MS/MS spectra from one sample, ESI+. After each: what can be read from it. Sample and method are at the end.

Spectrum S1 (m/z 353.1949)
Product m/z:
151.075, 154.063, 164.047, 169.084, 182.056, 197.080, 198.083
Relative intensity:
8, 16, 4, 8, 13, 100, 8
C19H29O6+; most likely C19H28O6 as [M+H]+. No structure assigned. It comes off at 4.3 min.
Possible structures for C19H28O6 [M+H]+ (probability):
- COC1=C(OC)C(=O)C(CCCCCCCCCC(=O)O)=C(C)C1=O, p=0.48
- none of these, p=0.52
Assigned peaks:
- m/z 197.080 C10H13O4+ (C9H16O2 lost)
- m/z 169.084 C9H13O3+ (C10H16O3 lost)
- m/z 151.075 C9H11O2+

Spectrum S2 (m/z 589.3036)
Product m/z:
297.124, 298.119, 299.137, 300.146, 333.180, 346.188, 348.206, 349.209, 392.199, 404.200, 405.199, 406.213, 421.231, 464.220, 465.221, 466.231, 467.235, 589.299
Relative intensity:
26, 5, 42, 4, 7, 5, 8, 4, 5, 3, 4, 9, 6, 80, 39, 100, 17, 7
C33H41N4O6+; most likely C33H40N4O6 as [M+H]+. No structure assigned. It comes off at 4.6 min.
Assigned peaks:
- m/z 589.299 precursor
- m/z 348.206 C22H26N3O+
- m/z 346.188 C22H24N3O+
- m/z 299.137 C17H19N2O3+

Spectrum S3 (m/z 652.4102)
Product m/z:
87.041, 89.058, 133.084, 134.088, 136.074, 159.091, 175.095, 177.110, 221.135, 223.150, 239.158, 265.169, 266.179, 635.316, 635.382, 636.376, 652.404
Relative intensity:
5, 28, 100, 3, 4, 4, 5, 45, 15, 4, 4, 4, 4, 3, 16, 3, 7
[M+NH4]+ of C28H58O15. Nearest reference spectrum HO-PEG14-OH, OCCOCCOCCOCCOCCOCCOCCOCCOCCOCCOCCOCCOCCOCCO; the fit is partial, so an isomer is as likely. It comes off at 3.5 min.
Assigned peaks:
- m/z 652.404 precursor
- m/z 221.135 C10H21O5+
- m/z 177.110 C8H17O4+
- m/z 175.095 C8H15O4+
- m/z 133.084 C6H13O3+
- m/z 89.058 C4H9O2+

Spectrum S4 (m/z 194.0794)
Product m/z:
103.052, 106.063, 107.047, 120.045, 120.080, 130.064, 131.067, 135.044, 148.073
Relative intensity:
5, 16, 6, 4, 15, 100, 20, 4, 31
Level 3: related to the [M+H]+ ion of 2-oxo-1,2,3,4-tetrahydroquinoline-4-carboxylic acid, O=C1CC(C(=O)O)c2ccccc2N1, with +H2 (+2.0157 Da). So [M+H]+ of C10H11NO3. The scaffold is a hypothesis. It comes off at 3.2 min.
Assigned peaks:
- m/z 148.073 C9H10NO+ (CH2O2 lost)
- m/z 130.064 C9H8N+ (CH2O2 + H2O lost)
- m/z 120.080 C8H10N+ (C2H2O3 lost)
- m/z 106.063 C7H8N+ (C3H4O3 lost)
- m/z 103.052 C8H7+ (C2H5NO3 lost)

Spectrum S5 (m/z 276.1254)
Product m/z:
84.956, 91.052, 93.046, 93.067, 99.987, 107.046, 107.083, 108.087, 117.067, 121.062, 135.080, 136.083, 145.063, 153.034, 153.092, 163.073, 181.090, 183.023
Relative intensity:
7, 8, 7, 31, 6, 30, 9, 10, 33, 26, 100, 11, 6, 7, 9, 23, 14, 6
No confident match or formula. It comes off at 2.7 min.

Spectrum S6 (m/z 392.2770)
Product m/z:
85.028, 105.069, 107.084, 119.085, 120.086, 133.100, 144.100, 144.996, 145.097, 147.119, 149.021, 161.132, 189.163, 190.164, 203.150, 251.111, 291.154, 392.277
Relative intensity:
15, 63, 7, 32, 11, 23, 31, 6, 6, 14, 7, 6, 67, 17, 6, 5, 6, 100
Unassigned. It comes off at 5.6 min.

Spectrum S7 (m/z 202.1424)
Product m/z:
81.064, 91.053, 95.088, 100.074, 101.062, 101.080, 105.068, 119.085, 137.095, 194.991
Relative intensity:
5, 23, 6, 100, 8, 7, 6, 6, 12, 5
C10H20NO3+; most likely C10H19NO3 as [M+H]+. No structure assigned. It comes off at 3.0 min.
Assigned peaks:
- m/z 137.095 C9H13O+ (CH7NO2 lost)
- m/z 119.085 C9H11+ (CH9NO3 lost)
- m/z 105.068 C8H9+ (C2H11NO3 lost)
- m/z 100.074 C5H10NO+ (C5H10O2 lost)
- m/z 91.053 C7H7+ (C3H13NO3 lost)

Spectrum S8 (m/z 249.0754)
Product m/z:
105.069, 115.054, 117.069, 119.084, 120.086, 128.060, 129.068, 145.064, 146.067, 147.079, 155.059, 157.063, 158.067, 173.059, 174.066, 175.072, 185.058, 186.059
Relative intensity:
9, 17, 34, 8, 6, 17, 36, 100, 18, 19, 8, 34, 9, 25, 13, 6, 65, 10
C13H13O5+; most likely C13H12O5 as [M+H]+. No structure assigned. It comes off at 2.6 min.
Assigned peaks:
- m/z 185.058 C12H9O2+ (CH2O2 + H2O lost)
- m/z 173.059 C11H9O2+ (C2H4O3 lost)
- m/z 157.063 C11H9O+ (C2H4O4 lost)
- m/z 147.079 C10H11O+ (C3H2O4 lost)
- m/z 145.064 C10H9O+ (C3H4O4 lost)
- m/z 129.068 C10H9+ (C3H4O5 lost)
- m/z 119.084 C9H11+ (C4H2O5 lost)
- m/z 117.069 C9H9+ (C4H4O5 lost)
- m/z 115.054 C9H7+ (C4H6O5 lost)
- m/z 105.069 C8H9+ (C5H4O5 lost)

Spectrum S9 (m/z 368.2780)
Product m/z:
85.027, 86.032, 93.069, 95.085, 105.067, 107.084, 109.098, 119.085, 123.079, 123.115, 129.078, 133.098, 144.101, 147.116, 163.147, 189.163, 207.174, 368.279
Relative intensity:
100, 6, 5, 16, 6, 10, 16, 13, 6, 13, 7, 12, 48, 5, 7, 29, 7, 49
Lipid: CAR 14:2 (C21H37NO4, [M+H]+). The chain is known only by its carbons and double bonds. It comes off at 5.5 min.
Assigned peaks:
- m/z 368.279 precursor
- m/z 207.174 C14H23O+ (C7H15NO3 lost)
- m/z 189.163 C14H21+ (C7H17NO4 lost)
- m/z 163.147 C12H19+
- m/z 147.116 C11H15+
- m/z 144.101 C7H14NO2+
- m/z 123.115 C9H15+
- m/z 123.079 C8H11O+
- m/z 119.085 C9H11+
- m/z 107.084 C8H11+
- m/z 95.085 C7H11+
- m/z 93.069 C7H9+
- m/z 85.027 C4H5O2+

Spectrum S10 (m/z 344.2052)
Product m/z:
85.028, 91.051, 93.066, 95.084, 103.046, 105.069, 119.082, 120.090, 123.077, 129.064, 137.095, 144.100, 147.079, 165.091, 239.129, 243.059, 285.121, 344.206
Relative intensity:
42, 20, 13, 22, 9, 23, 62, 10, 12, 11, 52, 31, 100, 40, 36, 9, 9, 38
Level 3: CAR 10:2;O2 | C17H29NO6 | [M+H]+. Only the carbons, unsaturation and extra oxygens of the chain are known. It comes off at 3.2 min.
Assigned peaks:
- m/z 344.206 precursor
- m/z 165.091 C10H13O2+ (C7H17NO4 lost)
- m/z 147.079 C10H11O+ (C7H19NO5 lost)
- m/z 144.100 C7H14NO2+
- m/z 137.095 C9H13O+
- m/z 105.069 C8H9+
- m/z 95.084 C7H11+
- m/z 85.028 C4H5O2+

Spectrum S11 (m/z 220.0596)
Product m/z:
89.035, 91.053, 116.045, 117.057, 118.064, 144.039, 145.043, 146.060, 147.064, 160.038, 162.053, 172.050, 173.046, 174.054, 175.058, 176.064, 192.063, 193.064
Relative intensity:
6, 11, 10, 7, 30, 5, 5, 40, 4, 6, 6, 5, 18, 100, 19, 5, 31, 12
C11H10NO4+; most likely C11H9NO4 as [M+H]+. No structure assigned. It comes off at 2.6 min.
Possible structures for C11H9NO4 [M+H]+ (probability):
- 4-hydroxy-8-methoxyquinoline-2-carboxylic acid, COc1cccc2c(O)cc(C(=O)O)nc12, p=0.40
- 2-(8-hydroxy-4-oxo-1H-quinolin-2-yl)acetic acid, O=C(O)Cc1cc(=O)c2cccc(O)c2[nH]1, p=0.04
- none of these, p=0.56
Assigned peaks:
- m/z 192.063 C10H10NO3+ (CO lost)
- m/z 174.054 C10H8NO2+ (CH2O2 lost)
- m/z 162.053 C9H8NO2+ (C2H2O2 lost)
- m/z 160.038 C9H6NO2+ (C2H4O2 lost)
- m/z 146.060 C9H8NO+ (C2H2O3 lost)
- m/z 118.064 C8H8N+ (C3H2O4 lost)
- m/z 91.053 C7H7+ (C4H3NO4 lost)

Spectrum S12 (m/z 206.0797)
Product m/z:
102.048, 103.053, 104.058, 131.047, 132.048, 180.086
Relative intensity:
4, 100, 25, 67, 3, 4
The ion is C11H12NO3+. Likely class: Cinnamic acids and derivatives. It comes off at 3.2 min.
Assigned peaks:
- m/z 131.047 C9H7O+ (C2H5NO2 lost)
- m/z 103.053 C8H7+ (C3H5NO3 lost)

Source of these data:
Organism or sample type: Homo sapiens
MS platform: maXis
Material: plasma
Title: S aureus infection biomarkers
Tags: GNPS, Metabolomics, plasma, human
